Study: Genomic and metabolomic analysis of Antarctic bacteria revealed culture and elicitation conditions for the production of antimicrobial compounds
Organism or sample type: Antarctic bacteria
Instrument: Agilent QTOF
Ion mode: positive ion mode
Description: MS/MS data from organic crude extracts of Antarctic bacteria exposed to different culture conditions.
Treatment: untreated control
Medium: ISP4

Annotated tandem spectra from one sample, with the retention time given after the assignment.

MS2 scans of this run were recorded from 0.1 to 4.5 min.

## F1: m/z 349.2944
57.070 <1271> C4H9+, 71.086 <1777> C5H11+
73.064 <581> C4H9O+, 85.101 <1887> C6H13+
89.059 <9106>, 90.063 <919>
99.115 <606> C7H15+, 133.085 <6855>
155.178 <586> C11H23+, 177.114 <1469>
195.122 <7192> C8H19O5+, 196.126 <884>
243.227 <1064>, 349.294 <10000> C19H41O5+ precursor
Annotation: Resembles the [M+H]+ spectrum of 3,6,9,12-Tetraoxatetracosan-1-ol (CCCCCCCCCCCCOCCOCCOCCOCCO, m/z 363.3105); the precursor differs by -CH2. That gives C19H40O5 ([M+H]+). The scaffold is a hypothesis. It comes off at 2.50 min.

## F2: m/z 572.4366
57.068 <972> C4H9+, 69.031 <1061>
69.072 <886>, 85.098 <979>
89.059 <10000> C4H9O2+, 117.090 <1038> C6H13O2+
133.086 <4233> C6H13O3+, 161.112 <1619>
177.110 <4587>, 266.165 <895>
273.241 <1149> C16H33O3+, 274.247 <1512>
555.406 <1471> C28H59O10+, 572.433 <955> C28H62NO10+ precursor
Annotation: Likely formula C28H58O10 ([M+NH4]+, ion C28H62NO10+). It comes off at 2.33 min.
Ranked candidates for C28H58O10 [M+NH4]+: CCCCCCCCCCOCCOCCOCCOCCOCCOCCOCCOCCOCCO, p=0.53; CC(C)CCCCCCCOCCOCCOCCOCCOCCOCCOCCOCCOCCO, p=0.04; not listed, p=0.43

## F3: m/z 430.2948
64.976 <542>, 95.084 <1493> C7H11+
99.081 <10000> C6H11O+, 161.135 <1197>
182.076 <466>, 183.089 <533>
223.122 <475>, 224.127 <882> C12H18NO3+
250.145 <504> C14H20NO3+, 331.212 <687>
398.269 <5503> C25H36NO3+, 399.271 <2445>
400.277 <492>, 430.299 <508> C26H40NO4+ precursor
Annotation: Likely formula C26H39NO4 ([M+H]+, ion C26H40NO4+). It comes off at 2.90 min.
Ranked candidates for C26H39NO4 [M+H]+: Piericidin B, CC=C(C)C(OC)C(C)C=C(C)C=CCC(C)=CCc1nc(OC)c(OC)c(O)c1C, p=0.40; not listed, p=0.60

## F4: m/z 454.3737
57.068 <453> C4H9+, 71.083 <463>
89.060 <496> C4H9O2+, 133.089 <711>
177.108 <663>, 221.136 <392>
243.230 <1713> C15H31O2+, 244.230 <670>
265.158 <739>, 283.169 <1038>
437.349 <10000> C23H49O7+, 438.348 <944>
439.346 <815>, 454.372 <6958> C23H52NO7+ precursor
Annotation: Likely formula C23H48O7 ([M+NH4]+, ion C23H52NO7+). It comes off at 2.48 min.
Ranked candidates for C23H48O7 [M+NH4]+: CCCCCCCCCCCOCCOCCOCCOCCOCCOCCO, p=0.50; not listed, p=0.50

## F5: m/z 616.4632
57.069 <1300> C4H9+, 71.085 <1461> C5H11+
85.103 <2037>, 87.042 <1107> C4H7O2+
89.060 <8325> C4H9O2+, 133.085 <10000> C6H13O3+
177.110 <2439>, 185.188 <1569> C12H25O+
229.214 <2238> C14H29O2+, 265.167 <985>
273.242 <2017> C16H33O3+, 599.433 <3191> C30H63O11+
600.441 <2532>, 616.461 <4153> C30H66NO11+ precursor
Annotation: Level 3: related to the [M+NH4]+ ion of Polidocanol, CCCCCCCCCCCCOCCOCCOCCOCCOCCOCCOCCOCCOCCO, with +O (+15.9949 Da). Formula C30H62O11, [M+NH4]+. The link is tentative. It comes off at 2.31 min.

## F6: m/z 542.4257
57.071 <1465> C4H9+, 71.084 <2343> C5H11+
85.101 <2517> C6H13+, 86.104 <1310>
89.060 <10000> C4H9O2+, 133.086 <8823> C6H13O3+
134.090 <1356>, 177.110 <4375> C8H17O4+
243.228 <1881>, 287.251 <1869>
371.229 <1970> C16H35O9+, 525.399 <3196> C27H57O9+
526.393 <1637>, 542.426 <1538> C27H60NO9+ precursor
Annotation: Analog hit: Polidocanol | CCCCCCCCCCCCOCCOCCOCCOCCOCCOCCOCCOCCOCCO | [M+NH4]+ | delta -58.0419 | -C3H6O. Ion C27H60NO9+, neutral C27H56O9. The link is tentative. It comes off at 2.44 min.

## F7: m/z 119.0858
51.022 <826> C4H3+, 65.037 <1855> C5H5+
67.051 <789>, 77.038 <3396> C6H5+
78.043 <748>, 79.058 <434>
91.053 <10000> C7H7+, 103.052 <3198>
104.062 <701>, 105.023 <576>
115.054 <649>, 117.065 <319>
119.084 <3296> C9H11+ precursor
Annotation: The ion is C9H11+. It comes off at 2.13 min.

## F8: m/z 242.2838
57.071 <2302> C4H9+, 71.085 <1053> C5H11+
85.099 <698>, 202.174 <357>
228.136 <297>, 242.281 <10000> C16H36N+ precursor
Annotation: The ion is C16H36N+. Likely class: Organonitrogen compounds. It comes off at 2.58 min.

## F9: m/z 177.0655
55.019 <2130> C3H3O+, 55.053 <1796>
66.033 <2971> C4H4N+, 68.050 <3237> C4H6N+
78.036 <2593>, 78.044 <1794>
94.065 <3206> C6H8N+, 106.066 <3708> C7H8N+
107.064 <3413>, 121.040 <7168> C6H5N2O+
123.049 <2247>, 135.054 <10000> C7H7N2O+
149.069 <3994> C8H9N2O+, 177.064 <3125> C9H9N2O2+ precursor
Annotation: The ion is C9H9N2O2+. It comes off at 2.17 min.

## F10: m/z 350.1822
136.061 <1436>, 148.056 <248>
204.123 <5850> C10H14N5+, 205.118 <1078> C8H17N2O4+
205.134 <534> C12H17N2O+, 206.129 <237>
210.903 <176>, 350.180 <10000> C16H24N5O4+ precursor
Annotation: Likely formula C16H23N5O4 ([M+H]+, ion C16H24N5O4+). It comes off at 1.28 min.
